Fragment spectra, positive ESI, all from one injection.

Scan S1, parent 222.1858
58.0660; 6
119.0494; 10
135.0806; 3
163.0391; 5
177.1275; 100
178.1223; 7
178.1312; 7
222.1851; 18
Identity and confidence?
Composition C14H24NO+; not identified further. RT 196 s.
Assigned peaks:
m/z 58.0660 C3H8N+
m/z 119.0494 C8H7O+
m/z 177.1275 C12H17O+ (loss of C2H7N)
m/z 178.1223 C11H16NO+ (loss of C3H8)
m/z 222.1851 C14H24NO+ (precursor)

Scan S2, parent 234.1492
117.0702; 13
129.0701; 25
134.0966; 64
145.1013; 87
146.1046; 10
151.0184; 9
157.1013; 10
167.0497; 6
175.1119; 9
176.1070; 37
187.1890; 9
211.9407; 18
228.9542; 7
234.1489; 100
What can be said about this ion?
Composition C14H20NO2+; not identified further. RT 189 s.
Assigned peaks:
m/z 117.0702 C9H9+
m/z 129.0701 C10H9+
m/z 134.0966 C9H12N+
m/z 145.1013 C11H13+ (loss of C3H7NO2)
m/z 157.1013 C12H13+ (loss of C2H7NO2)
m/z 175.1119 C12H15O+ (loss of C2H5NO)
m/z 176.1070 C11H14NO+ (loss of C3H6O)
m/z 234.1489 C14H20NO2+ (precursor)

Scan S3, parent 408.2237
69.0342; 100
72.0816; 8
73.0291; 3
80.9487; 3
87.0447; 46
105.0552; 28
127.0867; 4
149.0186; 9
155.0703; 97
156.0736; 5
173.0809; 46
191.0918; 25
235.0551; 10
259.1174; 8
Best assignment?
Likely formula C18H30O9 ([M+NH4]+, ion C18H34NO9+). Likely class: Carboxylic acids and derivatives. RT 198 s.
Assigned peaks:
m/z 69.0342 C4H5O+
m/z 87.0447 C4H7O2+
m/z 105.0552 C4H9O3+
m/z 155.0703 C8H11O3+
m/z 173.0809 C8H13O4+
m/z 191.0918 C8H15O5+
m/z 259.1174 C12H19O6+
Ranked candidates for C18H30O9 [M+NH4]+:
CCOC(=O)CC(C)OC(=O)CC(C)OC(=O)CC(C)OC(=O)CC(C)O (in silico), p=21%
other, p=79%

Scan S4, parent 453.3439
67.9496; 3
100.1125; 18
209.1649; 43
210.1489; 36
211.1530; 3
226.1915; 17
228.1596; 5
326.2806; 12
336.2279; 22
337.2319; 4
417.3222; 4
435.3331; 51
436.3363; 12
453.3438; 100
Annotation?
Composition C24H45N4O4+; not identified further. Likely class: Lactams. RT 172 s.
Assigned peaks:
m/z 100.1125 C6H14N+
m/z 209.1649 C12H21N2O+
m/z 210.1489 C12H20NO2+
m/z 226.1915 C12H24N3O+
m/z 228.1596 C12H22NO3+
m/z 326.2806 C18H36N3O2+
m/z 336.2279 C18H30N3O3+
m/z 417.3222 C24H41N4O2+ (loss of 2 H2O)
m/z 435.3331 C24H43N4O3+ (loss of H2O)
m/z 453.3438 C24H45N4O4+ (precursor)

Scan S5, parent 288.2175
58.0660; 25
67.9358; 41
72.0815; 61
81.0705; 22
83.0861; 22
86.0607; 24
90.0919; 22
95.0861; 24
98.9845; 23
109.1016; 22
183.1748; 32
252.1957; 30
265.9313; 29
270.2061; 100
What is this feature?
Composition C15H30NO4+; not identified further. RT 202 s.
Assigned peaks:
m/z 58.0660 C3H8N+
m/z 72.0815 C4H10N+
m/z 81.0705 C6H9+
m/z 83.0861 C6H11+
m/z 86.0607 C4H8NO+
m/z 90.0919 C4H12NO+
m/z 95.0861 C7H11+
m/z 109.1016 C8H13+
m/z 183.1748 C12H23O+
m/z 252.1957 C15H26NO2+ (loss of 2 H2O)
m/z 270.2061 C15H28NO3+ (loss of H2O)

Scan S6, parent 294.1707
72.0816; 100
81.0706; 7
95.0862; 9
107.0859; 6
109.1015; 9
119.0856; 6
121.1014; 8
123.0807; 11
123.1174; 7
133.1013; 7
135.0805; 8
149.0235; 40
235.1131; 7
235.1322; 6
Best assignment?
The ion is best explained as C16H24NO4+. RT 196 s.
Assigned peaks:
m/z 72.0816 C4H10N+
m/z 81.0706 C6H9+
m/z 95.0862 C7H11+
m/z 107.0859 C8H11+
m/z 109.1015 C8H13+
m/z 119.0856 C9H11+
m/z 121.1014 C9H13+
m/z 123.0807 C8H11O+
m/z 123.1174 C9H15+
m/z 133.1013 C10H13+
m/z 135.0805 C9H11O+
m/z 149.0235 C8H5O3+

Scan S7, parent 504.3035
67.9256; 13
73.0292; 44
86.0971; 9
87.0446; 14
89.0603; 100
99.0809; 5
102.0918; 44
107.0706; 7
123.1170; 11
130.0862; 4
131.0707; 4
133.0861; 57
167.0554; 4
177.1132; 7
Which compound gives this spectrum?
Composition C21H46NO12+; not identified further. Likely class: Carboxylic acids and derivatives. RT 177 s.
Assigned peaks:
m/z 73.0292 C3H5O2+
m/z 87.0446 C4H7O2+
m/z 89.0603 C4H9O2+
m/z 99.0809 C6H11O+
m/z 107.0706 C4H11O3+
m/z 123.1170 C9H15+
m/z 133.0861 C6H13O3+
m/z 177.1132 C8H17O4+

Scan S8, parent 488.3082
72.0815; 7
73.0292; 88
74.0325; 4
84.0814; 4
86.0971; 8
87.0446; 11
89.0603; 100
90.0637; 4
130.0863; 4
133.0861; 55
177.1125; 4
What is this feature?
Composition C21H46NO11+; not identified further. RT 175 s.
Assigned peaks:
m/z 73.0292 C3H5O2+
m/z 87.0446 C4H7O2+
m/z 89.0603 C4H9O2+
m/z 133.0861 C6H13O3+
m/z 177.1125 C8H17O4+
Ranked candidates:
CCOC(=O)CCOCCOCCOCCOCCOCCOCCOCCOCCO as [M+NH4]+, p=27%
OCCOCCOCCOCCOCCOCCOCCOCCOCCOCC1CO1 as [M+NH4]+, p=7%
NCOCCOCCOCCOCCOCCOCCOCCOCCOCCOCCO as [M+H]+, p=3%
O=CCCOCCOCCOCCOCCOCCOCCOCCOCCOCCO as [M+NH4]+ (in silico), p=3%
other, p=60%

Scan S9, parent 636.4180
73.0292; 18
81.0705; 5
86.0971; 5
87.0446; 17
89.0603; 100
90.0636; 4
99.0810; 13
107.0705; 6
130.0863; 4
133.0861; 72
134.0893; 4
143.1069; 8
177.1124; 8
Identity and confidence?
Likely formula C28H58O14 ([M+NH4]+, ion C28H62NO14+). RT 184 s.
Assigned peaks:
m/z 73.0292 C3H5O2+
m/z 81.0705 C6H9+
m/z 87.0446 C4H7O2+
m/z 89.0603 C4H9O2+
m/z 99.0810 C6H11O+
m/z 107.0705 C4H11O3+
m/z 133.0861 C6H13O3+
m/z 143.1069 C8H15O2+
m/z 177.1124 C8H17O4+

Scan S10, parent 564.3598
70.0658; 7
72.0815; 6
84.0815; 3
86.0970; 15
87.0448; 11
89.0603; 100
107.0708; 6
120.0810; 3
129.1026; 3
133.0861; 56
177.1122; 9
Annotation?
[M+NH4]+ of C24H50O13: dodecaethylene glycol, OCCOCCOCCOCCOCCOCCOCCOCCOCCOCCOCCOCCO. RT 171 s.
Assigned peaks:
m/z 87.0448 C4H7O2+
m/z 89.0603 C4H9O2+
m/z 107.0708 C4H11O3+
m/z 133.0861 C6H13O3+
m/z 177.1122 C8H17O4+
Ranked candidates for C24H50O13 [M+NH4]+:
dodecaethylene glycol, OCCOCCOCCOCCOCCOCCOCCOCCOCCOCCOCCOCCO, p=94%
other, p=6%

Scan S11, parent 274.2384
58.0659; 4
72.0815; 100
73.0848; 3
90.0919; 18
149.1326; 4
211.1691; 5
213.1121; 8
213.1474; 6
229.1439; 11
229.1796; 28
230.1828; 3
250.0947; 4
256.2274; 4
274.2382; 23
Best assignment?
Ion formula probably C15H32NO3+. RT 186 s.
Assigned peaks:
m/z 72.0815 C4H10N+
m/z 90.0919 C4H12NO+
m/z 149.1326 C11H17+
m/z 211.1691 C13H23O2+ (loss of C2H9NO)
m/z 229.1796 C13H25O3+ (loss of C2H7N)
m/z 256.2274 C15H30NO2+ (loss of H2O)
m/z 274.2382 C15H32NO3+ (precursor)

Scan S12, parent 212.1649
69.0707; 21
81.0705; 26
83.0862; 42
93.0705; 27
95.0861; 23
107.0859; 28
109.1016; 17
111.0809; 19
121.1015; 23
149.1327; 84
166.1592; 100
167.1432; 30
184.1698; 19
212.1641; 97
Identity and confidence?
Composition C12H22NO2+; not identified further. RT 199 s.
Assigned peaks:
m/z 69.0707 C5H9+
m/z 81.0705 C6H9+
m/z 83.0862 C6H11+
m/z 93.0705 C7H9+
m/z 95.0861 C7H11+
m/z 107.0859 C8H11+
m/z 109.1016 C8H13+
m/z 111.0809 C7H11O+
m/z 121.1015 C9H13+ (loss of C3H9NO2)
m/z 149.1327 C11H17+ (loss of CH5NO2)
m/z 166.1592 C11H20N+ (loss of CH2O2)
m/z 167.1432 C11H19O+ (loss of CH3NO)
m/z 184.1698 C11H22NO+ (loss of CO)
m/z 212.1641 C12H22NO2+ (precursor)

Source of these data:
Organism: Mus musculus
MS platform: Q Exactive Plus
Study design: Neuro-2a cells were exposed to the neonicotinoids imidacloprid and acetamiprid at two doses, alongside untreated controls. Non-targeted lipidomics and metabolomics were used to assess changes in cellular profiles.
Strain: Neuro-2a
Treatment: acetamiprid
Material: cells
Title: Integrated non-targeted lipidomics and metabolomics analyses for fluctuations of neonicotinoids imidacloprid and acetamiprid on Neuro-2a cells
